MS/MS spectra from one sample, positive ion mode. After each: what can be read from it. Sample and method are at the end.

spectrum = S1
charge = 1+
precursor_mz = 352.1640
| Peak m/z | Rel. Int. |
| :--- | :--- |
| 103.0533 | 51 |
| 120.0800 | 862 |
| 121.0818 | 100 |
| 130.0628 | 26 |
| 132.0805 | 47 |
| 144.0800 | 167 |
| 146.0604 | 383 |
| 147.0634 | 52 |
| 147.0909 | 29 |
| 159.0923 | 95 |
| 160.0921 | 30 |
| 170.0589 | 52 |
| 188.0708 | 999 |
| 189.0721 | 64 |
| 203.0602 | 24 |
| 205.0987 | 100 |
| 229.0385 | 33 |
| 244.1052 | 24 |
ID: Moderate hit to H-phe-trp-oh, NC(Cc1ccccc1)C(=O)NC(Cc1c[nH]c2ccccc12)C(=O)O; C20H21N3O3 as [M+H]+. The formula is firmer than the structure. Class: Organic acids and derivatives > Carboxylic acids and derivatives. Eluted at 3.3 min.
Peaks:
- 103.0533: C8H7+
- 120.0800: C8H10N+
- 130.0628: C9H8N+
- 146.0604: C9H8NO+
- 159.0923: C10H11N2+
- 188.0708: C11H10NO2+

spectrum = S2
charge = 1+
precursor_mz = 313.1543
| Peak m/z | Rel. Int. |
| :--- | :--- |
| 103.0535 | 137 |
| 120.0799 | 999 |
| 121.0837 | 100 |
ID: Phe-Phe, NC(Cc1ccccc1)C(=O)NC(Cc1ccccc1)C(=O)O or a close isomer (C18H20N2O3, [M+H]+). Likely class: Carboxylic acids and derivatives. Eluted at 3.1 min.
Ranked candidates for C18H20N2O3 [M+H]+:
- Phe-Phe, NC(Cc1ccccc1)C(=O)NC(Cc1ccccc1)C(=O)O: 0.96
- something else: 0.04
Peaks:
- 103.0535: C8H7+
- 120.0799: C8H10N+

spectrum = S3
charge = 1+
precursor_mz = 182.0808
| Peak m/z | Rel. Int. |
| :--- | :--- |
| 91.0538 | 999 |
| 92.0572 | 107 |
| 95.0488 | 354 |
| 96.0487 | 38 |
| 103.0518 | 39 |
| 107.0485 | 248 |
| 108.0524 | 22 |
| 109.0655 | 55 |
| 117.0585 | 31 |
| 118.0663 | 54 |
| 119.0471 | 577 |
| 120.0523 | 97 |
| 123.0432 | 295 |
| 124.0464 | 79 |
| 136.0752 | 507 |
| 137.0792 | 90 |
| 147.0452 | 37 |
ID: C9H11NO3, seen as [M+H]+. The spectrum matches Tyrosine, NC(Cc1ccc(O)cc1)C(=O)O (MSI level 2). Ambiguous: 3-Hydroxyphenylalanine (NC(Cc1cccc(O)c1)C(=O)O) fits too. Compound class: Organic acids and derivatives / Carboxylic acids and derivatives. Eluted at 0.4 min.
Peaks:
- 91.0538: C7H7+
- 95.0488: C6H7O+
- 107.0485: C7H7O+
- 119.0471: C8H7O+
- 123.0432: C7H7O2+
- 136.0752: C8H10NO+

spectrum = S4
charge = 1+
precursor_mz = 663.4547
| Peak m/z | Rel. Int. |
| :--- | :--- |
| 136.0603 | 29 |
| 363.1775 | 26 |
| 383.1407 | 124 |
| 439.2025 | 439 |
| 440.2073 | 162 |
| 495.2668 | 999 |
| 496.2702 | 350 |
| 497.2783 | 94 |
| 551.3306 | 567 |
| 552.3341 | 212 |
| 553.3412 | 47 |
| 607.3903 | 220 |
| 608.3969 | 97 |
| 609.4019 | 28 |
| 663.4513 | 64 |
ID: Level 2: Tris(2,4-di-tert-butylphenyl)phosphate | C42H63O4P | [M+H]+ | CC(C)(C)c1ccc(OP(=O)(Oc2ccc(C(C)(C)C)cc2C(C)(C)C)Oc2ccc(C(C)(C)C)cc2C(C)(C)C)c(C(C)(C)C)c1. Compound class: Organic acids and derivatives > Organic phosphoric acids and derivatives. Eluted at 10.7 min.
Peaks:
- 383.1407: C22H24O4P+
- 439.2025: C26H32O4P+
- 495.2668: C30H40O4P+
- 497.2783: C30H42O4P+
- 551.3306: C34H48O4P+
- 607.3903: C38H56O4P+
- 663.4513: precursor

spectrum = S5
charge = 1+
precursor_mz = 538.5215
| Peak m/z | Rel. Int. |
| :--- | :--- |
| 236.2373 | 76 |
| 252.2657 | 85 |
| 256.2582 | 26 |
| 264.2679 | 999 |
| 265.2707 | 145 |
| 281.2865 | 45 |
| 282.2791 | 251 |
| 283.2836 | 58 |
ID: [M+H]+ of Cer 18:1;O2/16:0, C34H67NO3 (rule-based lipid annotation). Eluted at 10.5 min.
Peaks:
- 236.2373: C16H30N+
- 252.2657: C17H34N+
- 264.2679: C18H34N+
- 282.2791: C18H36NO+

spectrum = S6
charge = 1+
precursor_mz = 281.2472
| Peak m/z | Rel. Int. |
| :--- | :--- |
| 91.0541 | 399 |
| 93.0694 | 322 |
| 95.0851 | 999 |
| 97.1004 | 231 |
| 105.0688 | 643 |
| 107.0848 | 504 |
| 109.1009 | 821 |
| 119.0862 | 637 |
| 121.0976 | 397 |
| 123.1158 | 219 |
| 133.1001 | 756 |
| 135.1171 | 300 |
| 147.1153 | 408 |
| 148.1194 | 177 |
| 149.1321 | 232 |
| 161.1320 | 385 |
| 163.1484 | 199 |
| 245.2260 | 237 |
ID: The ion is C18H33O2+. Likely class: Fatty Acyls. Eluted at 7.9 min.
Peaks:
- 91.0541: C7H7+
- 93.0694: C7H9+
- 95.0851: C7H11+
- 97.1004: C7H13+
- 105.0688: C8H9+
- 107.0848: C8H11+
- 109.1009: C8H13+
- 119.0862: C9H11+
- 123.1158: C9H15+
- 133.1001: C10H13+
- 135.1171: C10H15+
- 147.1153: C11H15+
- 149.1321: C11H17+
- 163.1484: C12H19+
- 245.2260: C18H29+

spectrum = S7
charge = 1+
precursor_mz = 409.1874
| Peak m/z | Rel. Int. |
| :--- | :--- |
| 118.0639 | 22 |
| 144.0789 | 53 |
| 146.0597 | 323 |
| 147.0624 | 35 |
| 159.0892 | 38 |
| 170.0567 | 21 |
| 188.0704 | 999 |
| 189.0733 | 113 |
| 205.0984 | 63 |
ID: The ion is C22H25N4O4+. Likely class: Indoles and derivatives. Eluted at 0.9 min.
Ranked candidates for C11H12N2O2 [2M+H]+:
- Tryptophan, NC(Cc1c[nH]c2ccccc12)C(=O)O: 0.30
- something else: 0.70
Peaks:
- 144.0789: C10H10N+
- 146.0597: C9H8NO+
- 188.0704: C11H10NO2+

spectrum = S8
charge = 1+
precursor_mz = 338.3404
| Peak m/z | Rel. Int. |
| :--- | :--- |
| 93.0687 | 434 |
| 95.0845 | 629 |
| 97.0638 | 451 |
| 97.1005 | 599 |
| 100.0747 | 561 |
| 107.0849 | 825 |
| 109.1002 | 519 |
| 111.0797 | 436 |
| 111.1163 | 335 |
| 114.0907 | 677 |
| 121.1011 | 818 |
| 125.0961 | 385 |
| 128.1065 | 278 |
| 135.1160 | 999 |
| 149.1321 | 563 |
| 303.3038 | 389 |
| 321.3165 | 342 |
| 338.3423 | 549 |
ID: Level 3: C22H43NO | [M+H]+ | FA 22:1 amide or isomer. Belongs to fatty acid amide. Eluted at 9.1 min.
Peaks:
- 95.0845: C7H11+
- 97.1005: C7H13+
- 100.0747: C5H10NO+
- 107.0849: C8H11+
- 109.1002: C8H13+
- 111.1163: C8H15+
- 114.0907: C6H12NO+
- 121.1011: C9H13+
- 125.0961: C8H13O+
- 128.1065: C7H14NO+
- 135.1160: C10H15+
- 149.1321: C11H17+
- 303.3038: C22H39+
- 321.3165: C22H41O+
- 338.3423: precursor

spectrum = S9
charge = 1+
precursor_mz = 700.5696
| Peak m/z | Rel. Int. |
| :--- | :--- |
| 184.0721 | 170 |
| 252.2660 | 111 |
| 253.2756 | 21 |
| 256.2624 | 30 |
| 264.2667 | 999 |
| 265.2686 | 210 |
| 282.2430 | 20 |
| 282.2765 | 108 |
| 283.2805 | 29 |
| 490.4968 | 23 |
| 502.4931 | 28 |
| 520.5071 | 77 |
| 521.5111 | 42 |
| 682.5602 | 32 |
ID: Head-group and chain ions give hexosylceramide: HexCer 18:1;O2/16:0, C40H77NO8, [M+H]+. Double-bond positions are not determined. Eluted at 9.7 min.
Peaks:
- 252.2660: C17H34N+
- 264.2667: C18H34N+
- 282.2765: C18H36NO+
- 520.5071: C34H66NO2+
- 521.5111: C38H65+

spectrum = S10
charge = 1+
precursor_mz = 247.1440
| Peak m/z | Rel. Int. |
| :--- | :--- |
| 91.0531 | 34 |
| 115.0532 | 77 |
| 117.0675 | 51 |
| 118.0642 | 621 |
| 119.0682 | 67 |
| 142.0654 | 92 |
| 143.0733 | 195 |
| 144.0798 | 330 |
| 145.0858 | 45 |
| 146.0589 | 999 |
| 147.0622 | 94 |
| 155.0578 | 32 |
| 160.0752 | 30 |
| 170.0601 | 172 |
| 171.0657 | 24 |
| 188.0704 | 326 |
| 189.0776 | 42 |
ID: The ion is C14H19N2O2+. Likely class: Carboxylic acids and derivatives. Eluted at 1.2 min.
Peaks:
- 115.0532: C9H7+
- 117.0675: C9H9+
- 118.0642: C8H8N+
- 142.0654: C10H8N+
- 144.0798: C10H10N+
- 146.0589: C9H8NO+
- 170.0601: C11H8NO+
- 188.0704: C11H10NO2+

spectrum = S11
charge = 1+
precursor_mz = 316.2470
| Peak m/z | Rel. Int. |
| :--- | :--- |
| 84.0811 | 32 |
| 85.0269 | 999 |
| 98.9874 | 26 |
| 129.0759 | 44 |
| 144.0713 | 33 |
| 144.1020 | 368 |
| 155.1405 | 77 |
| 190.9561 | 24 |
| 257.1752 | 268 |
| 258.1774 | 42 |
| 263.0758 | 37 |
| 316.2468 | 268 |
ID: CAR 10:0, C17H33NO4, [M+H]+; acylcarnitine by its class-specific fragments. Eluted at 4.9 min.
Peaks:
- 85.0269: C4H5O2+
- 144.1020: C7H14NO2+
- 257.1752: C14H25O4+
- 316.2468: precursor

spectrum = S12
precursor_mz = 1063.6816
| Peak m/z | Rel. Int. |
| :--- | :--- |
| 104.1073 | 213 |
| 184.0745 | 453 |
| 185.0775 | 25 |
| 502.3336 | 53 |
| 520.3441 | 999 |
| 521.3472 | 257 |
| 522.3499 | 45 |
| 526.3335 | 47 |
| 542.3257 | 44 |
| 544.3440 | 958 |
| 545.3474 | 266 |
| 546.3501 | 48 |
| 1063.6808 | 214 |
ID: Unknown. Eluted at 6.4 min.

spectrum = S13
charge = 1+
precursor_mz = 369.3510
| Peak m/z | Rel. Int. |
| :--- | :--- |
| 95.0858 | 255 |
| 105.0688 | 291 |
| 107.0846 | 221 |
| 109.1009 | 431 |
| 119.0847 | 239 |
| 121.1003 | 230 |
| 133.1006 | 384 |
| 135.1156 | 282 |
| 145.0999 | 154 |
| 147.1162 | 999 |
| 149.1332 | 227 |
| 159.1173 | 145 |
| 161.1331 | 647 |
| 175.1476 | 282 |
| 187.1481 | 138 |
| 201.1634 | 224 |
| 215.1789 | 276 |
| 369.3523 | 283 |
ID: The ion is C27H45+. Eluted at 10.3 min.
Peaks:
- 95.0858: C7H11+
- 105.0688: C8H9+
- 107.0846: C8H11+
- 109.1009: C8H13+
- 119.0847: C9H11+
- 121.1003: C9H13+
- 133.1006: C10H13+
- 135.1156: C10H15+
- 145.0999: C11H13+
- 147.1162: C11H15+
- 149.1332: C11H17+
- 159.1173: C12H15+
- 161.1331: C12H17+
- 175.1476: C13H19+
- 187.1481: C14H19+
- 201.1634: C15H21+
- 215.1789: C16H23+
- 369.3523: precursor

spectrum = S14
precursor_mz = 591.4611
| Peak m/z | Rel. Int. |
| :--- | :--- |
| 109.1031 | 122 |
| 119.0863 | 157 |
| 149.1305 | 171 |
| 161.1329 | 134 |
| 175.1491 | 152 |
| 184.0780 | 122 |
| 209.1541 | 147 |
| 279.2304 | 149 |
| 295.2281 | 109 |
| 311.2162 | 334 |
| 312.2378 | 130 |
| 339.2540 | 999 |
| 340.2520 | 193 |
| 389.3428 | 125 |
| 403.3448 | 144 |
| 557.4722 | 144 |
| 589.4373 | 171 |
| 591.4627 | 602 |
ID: Unknown. Eluted at 8.8 min.

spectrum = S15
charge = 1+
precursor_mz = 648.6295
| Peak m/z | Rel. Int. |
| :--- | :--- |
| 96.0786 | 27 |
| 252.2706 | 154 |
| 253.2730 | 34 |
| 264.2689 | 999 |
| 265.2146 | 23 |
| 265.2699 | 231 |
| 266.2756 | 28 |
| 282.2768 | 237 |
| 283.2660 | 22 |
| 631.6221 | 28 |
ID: Head-group and chain ions give ceramide: Cer 18:1;O2/24:1, C42H81NO3, [M+H]+. Eluted at 10.6 min.
Peaks:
- 264.2689: C18H34N+
- 282.2768: C18H36NO+

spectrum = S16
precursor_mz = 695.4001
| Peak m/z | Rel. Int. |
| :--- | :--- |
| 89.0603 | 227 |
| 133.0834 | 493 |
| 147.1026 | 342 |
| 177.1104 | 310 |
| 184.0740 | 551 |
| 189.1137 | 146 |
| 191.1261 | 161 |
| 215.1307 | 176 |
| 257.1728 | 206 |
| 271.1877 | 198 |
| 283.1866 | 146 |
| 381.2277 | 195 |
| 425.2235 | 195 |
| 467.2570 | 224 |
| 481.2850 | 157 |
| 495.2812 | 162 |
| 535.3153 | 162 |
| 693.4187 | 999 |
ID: Not annotated. Eluted at 7.6 min.

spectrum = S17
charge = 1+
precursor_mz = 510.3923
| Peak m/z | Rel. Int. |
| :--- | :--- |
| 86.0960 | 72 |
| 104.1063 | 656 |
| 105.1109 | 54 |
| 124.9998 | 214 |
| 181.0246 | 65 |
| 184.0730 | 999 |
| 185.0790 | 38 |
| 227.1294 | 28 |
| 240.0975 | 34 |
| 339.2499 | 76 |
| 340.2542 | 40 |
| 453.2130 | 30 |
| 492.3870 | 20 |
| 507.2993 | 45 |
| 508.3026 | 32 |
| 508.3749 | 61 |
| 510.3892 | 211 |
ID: Tentative: LPC O-18:0 (C26H56NO6P, [M+H]+). (ether lysophosphatidylcholine). Eluted at 7.6 min.
Peaks:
- 86.0960: C5H12N+
- 104.1063: C5H14NO+
- 124.9998: C2H6O4P+
- 510.3892: precursor

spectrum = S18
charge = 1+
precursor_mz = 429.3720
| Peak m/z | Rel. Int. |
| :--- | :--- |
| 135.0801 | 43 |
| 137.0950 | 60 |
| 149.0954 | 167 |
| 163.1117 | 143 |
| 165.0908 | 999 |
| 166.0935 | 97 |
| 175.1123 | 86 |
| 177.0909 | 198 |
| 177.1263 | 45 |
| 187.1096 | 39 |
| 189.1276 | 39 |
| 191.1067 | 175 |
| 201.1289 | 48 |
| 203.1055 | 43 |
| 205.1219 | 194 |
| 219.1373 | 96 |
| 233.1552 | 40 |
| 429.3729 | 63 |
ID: The ion is C29H49O2+. Eluted at 9.9 min.
Ranked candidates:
- Cc1c(C)c2c(c(C)c1O)C=CC(C)(CCCC(C)CCCC(C)CCCC(C)C)O2 as [M+H]+: 0.12
- Tocopherylquinone, CC1=C(C)C(=O)C(CCC(C)(O)CCCC(C)CCCC(C)CCCC(C)C)=C(C)C1=O as [M+H-H2O]+: 0.09
- Cc1c(C)c2c(c(C)c1O)CCC(C)(CCCC(C)CCCC(C)CCCC(C)(C)O)O2 as [M+H-H2O]+: 0.04
- 13-hydroxy-alpha-tocopherol, Cc1c(C)c2c(c(C)c1O)CCC(C)(CCCC(C)CCCC(C)CCCC(C)CO)O2 as [M+H-H2O]+: 0.03
- something else: 0.72
Peaks:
- 135.0801: C9H11O+
- 137.0950: C9H13O+
- 149.0954: C10H13O+
- 163.1117: C11H15O+
- 165.0908: C10H13O2+
- 175.1123: C12H15O+
- 177.0909: C11H13O2+
- 177.1263: C12H17O+
- 191.1067: C12H15O2+
- 201.1289: C14H17O+
- 203.1055: C13H15O2+
- 205.1219: C13H17O2+
- 219.1373: C14H19O2+
- 233.1552: C15H21O2+
- 429.3729: precursor

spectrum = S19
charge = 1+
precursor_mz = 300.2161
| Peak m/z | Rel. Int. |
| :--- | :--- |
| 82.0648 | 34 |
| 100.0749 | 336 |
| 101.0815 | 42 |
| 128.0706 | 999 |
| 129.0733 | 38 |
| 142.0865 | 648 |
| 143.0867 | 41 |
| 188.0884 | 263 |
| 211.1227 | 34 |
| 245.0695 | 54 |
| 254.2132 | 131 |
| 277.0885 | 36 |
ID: Ion C16H30NO4+, likely [M+H]+ of C16H29NO4; structure open. Likely class: Carboxylic acids and derivatives. Eluted at 4.5 min.
Ranked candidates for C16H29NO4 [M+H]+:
- 4-(2-ethylhexoxy)-4-oxo-2-pyrrolidin-1-ylbutanoic acid, CCCCC(CC)COC(=O)CC(C(=O)O)N1CCCC1: 0.22
- CCCCC(CC)COC(=O)CCN1CCCC1C(=O)O (in silico): 0.08
- something else: 0.70
Peaks:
- 100.0749: C5H10NO+
- 128.0706: C6H10NO2+
- 142.0865: C7H12NO2+
- 143.0867: C11H11+
- 254.2132: C15H28NO2+

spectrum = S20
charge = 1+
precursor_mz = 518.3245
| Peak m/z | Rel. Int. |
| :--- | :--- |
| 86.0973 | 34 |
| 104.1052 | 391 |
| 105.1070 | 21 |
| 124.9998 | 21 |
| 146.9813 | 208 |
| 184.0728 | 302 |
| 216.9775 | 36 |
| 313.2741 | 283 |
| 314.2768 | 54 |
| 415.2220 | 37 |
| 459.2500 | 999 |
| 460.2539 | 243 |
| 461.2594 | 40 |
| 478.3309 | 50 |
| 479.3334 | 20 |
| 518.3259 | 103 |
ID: Tentative: LPC 16:0 (C24H50NO7P, [M+Na]+). Class: lysophosphatidylcholine. Eluted at 6.6 min.
Peaks:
- 86.0973: C5H12N+
- 104.1052: C5H14NO+
- 146.9813: C2H5NaO4P+
- 313.2741: C19H37O3+
- 415.2220: C19H37NaO6P+
- 459.2500: C21H41NaO7P+

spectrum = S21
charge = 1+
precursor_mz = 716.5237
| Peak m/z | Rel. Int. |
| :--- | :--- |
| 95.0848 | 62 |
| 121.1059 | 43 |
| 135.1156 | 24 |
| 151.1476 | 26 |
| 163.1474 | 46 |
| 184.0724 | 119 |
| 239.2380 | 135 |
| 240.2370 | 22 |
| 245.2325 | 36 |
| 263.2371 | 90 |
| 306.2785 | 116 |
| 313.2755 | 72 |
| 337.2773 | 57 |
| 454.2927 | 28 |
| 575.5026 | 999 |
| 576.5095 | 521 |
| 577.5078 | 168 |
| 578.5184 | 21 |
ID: The ion is C39H75NO8P+. Likely class: Glycerophospholipids. Eluted at 12.1 min.
Peaks:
- 95.0848: C7H11+
- 163.1474: C12H19+
- 184.0724: C5H15NO4P+
- 239.2380: C16H31O+
- 263.2371: C18H31O+
- 306.2785: C20H36NO+
- 575.5026: C37H67O4+
- 576.5095: C33H71NO4P+

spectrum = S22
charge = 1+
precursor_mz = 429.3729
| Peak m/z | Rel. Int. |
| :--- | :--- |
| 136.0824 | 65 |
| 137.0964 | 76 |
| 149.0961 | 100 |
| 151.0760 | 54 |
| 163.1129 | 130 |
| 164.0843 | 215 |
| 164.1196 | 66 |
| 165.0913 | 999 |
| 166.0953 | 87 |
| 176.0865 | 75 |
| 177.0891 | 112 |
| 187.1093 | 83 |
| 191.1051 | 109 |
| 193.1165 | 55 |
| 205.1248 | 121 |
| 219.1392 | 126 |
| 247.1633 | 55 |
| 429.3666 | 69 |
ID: The ion is C29H49O2+. Eluted at 10.3 min.
Peaks:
- 137.0964: C9H13O+
- 149.0961: C10H13O+
- 151.0760: C9H11O2+
- 163.1129: C11H15O+
- 165.0913: C10H13O2+
- 177.0891: C11H13O2+
- 187.1093: C13H15O+
- 191.1051: C12H15O2+
- 219.1392: C14H19O2+
- 429.3666: precursor

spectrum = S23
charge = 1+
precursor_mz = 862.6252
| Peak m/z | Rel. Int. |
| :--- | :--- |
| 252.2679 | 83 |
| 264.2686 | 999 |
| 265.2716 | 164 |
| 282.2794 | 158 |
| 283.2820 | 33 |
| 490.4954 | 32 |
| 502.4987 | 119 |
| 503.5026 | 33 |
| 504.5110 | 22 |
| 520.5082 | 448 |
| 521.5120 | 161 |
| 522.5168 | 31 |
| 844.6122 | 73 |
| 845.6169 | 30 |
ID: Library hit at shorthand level: Hex2Cer 18:1;O2/16:0 | C46H87NO13 | [M+H]+. Belongs to dihexosylceramide. Eluted at 9.3 min.
Peaks:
- 252.2679: C17H34N+
- 264.2686: C18H34N+
- 282.2794: C18H36NO+
- 490.4954: C33H64NO+
- 502.4987: C34H64NO+
- 504.5110: C34H66NO+
- 520.5082: C34H66NO2+
- 844.6122: C46H86NO12+

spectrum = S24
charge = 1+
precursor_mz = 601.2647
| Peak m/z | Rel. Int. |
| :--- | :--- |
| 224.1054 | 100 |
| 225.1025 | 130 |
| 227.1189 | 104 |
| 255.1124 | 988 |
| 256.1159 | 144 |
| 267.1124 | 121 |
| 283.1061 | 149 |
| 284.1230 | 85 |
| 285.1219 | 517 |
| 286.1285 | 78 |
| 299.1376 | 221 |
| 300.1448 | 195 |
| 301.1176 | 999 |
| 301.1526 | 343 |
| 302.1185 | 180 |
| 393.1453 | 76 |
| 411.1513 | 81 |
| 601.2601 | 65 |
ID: Ion C33H37N4O7+, likely [M+H]+ of C33H36N4O7; structure open. Likely class: Tetrapyrroles and derivatives. Eluted at 3.8 min.
Peaks:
- 224.1054: C15H14NO+
- 225.1025: C14H13N2O+
- 227.1189: C14H15N2O+
- 255.1124: C15H15N2O2+
- 267.1124: C16H15N2O2+
- 283.1061: C16H15N2O3+
- 284.1230: C12H18N3O5+
- 285.1219: C16H17N2O3+
- 286.1285: C13H20NO6+
- 299.1376: C17H19N2O3+
- 411.1513: C22H23N2O6+
- 601.2601: precursor

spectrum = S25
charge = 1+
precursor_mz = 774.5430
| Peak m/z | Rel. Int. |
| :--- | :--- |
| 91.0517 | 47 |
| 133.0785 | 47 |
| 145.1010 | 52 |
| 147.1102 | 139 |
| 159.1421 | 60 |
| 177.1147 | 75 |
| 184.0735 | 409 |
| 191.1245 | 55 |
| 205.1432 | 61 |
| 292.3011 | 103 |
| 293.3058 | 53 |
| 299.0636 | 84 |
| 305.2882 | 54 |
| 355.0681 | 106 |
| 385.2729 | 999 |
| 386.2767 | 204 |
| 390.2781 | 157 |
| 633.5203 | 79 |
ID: The ion is C45H77NO7P+. Eluted at 9.8 min.
Peaks:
- 145.1010: C11H13+
- 205.1432: C10H21O4+
- 292.3011: C20H38N+

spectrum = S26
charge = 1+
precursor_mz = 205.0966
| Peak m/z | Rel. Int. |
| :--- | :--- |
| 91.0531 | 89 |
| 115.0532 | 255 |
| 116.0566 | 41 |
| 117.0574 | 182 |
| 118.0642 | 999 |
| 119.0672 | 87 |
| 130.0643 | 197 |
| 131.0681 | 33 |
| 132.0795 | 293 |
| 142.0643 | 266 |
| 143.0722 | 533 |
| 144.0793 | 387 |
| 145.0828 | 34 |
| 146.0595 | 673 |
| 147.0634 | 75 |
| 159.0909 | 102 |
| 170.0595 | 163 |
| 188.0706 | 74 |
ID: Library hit: Tryptophan; C11H12N2O2; [M+H]+; NC(Cc1c[nH]c2ccccc12)C(=O)O. Eluted at 0.8 min.
Peaks:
- 91.0531: C7H7+
- 115.0532: C9H7+
- 118.0642: C8H8N+ (*c1c[nH]c2ccccc12)
- 130.0643: C9H8N+ indolylmethyl (quinolinium)
- 132.0795: C9H10N+ (*Cc1c[nH]c2ccccc12)
- 142.0643: C10H8N+
- 144.0793: C10H10N+
- 146.0595: C9H8NO+
- 159.0909: C10H11N2+ tryptophan immonium
- 170.0595: C11H8NO+
- 188.0706: C11H10NO2+

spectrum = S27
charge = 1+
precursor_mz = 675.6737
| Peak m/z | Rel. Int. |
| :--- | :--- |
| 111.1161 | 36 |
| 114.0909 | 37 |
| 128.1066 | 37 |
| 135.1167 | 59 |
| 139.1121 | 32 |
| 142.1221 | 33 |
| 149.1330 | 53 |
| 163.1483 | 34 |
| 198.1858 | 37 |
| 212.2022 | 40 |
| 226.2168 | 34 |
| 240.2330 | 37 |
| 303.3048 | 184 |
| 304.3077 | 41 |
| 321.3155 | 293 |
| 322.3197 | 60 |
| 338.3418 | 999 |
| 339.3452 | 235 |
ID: The ion is C44H87N2O2+. Likely class: Fatty Acyls. Eluted at 9.1 min.
Peaks:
- 135.1167: C10H15+
- 149.1330: C11H17+
- 212.2022: C13H26NO+
- 303.3048: C22H39+
- 321.3155: C22H41O+
- 338.3418: C22H44NO+

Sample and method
Organism: Homo sapiens
Mass spectrometer: maXis
Run details: material: plasma
Project: S aureus infection biomarkers
Repository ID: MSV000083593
